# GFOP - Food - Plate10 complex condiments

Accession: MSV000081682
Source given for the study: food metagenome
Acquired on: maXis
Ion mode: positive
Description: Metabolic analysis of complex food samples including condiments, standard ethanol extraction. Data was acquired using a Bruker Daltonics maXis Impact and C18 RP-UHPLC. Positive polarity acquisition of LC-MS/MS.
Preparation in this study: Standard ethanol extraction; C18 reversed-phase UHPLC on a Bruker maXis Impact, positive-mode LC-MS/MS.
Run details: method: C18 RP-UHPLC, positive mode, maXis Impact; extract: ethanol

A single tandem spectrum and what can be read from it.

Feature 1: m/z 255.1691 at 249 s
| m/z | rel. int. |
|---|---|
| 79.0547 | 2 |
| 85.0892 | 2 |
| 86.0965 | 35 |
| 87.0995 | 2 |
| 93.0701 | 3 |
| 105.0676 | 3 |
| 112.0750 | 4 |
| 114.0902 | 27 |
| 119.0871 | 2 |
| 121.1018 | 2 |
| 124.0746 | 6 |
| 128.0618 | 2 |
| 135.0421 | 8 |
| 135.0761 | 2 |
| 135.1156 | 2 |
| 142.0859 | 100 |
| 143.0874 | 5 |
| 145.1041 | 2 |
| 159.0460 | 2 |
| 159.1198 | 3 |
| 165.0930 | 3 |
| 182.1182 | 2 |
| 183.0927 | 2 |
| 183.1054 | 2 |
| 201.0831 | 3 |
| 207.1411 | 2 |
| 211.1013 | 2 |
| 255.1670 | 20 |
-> Likely formula C13H22N2O3 ([M+H]+, ion C13H23N2O3+).
Annotated peaks: 255.1670 precursor; 142.0859 C7H12NO2+; 124.0746 C7H10NO+; 114.0902 C6H12NO+; 112.0750 C6H10NO+; 86.0965 C5H12N+
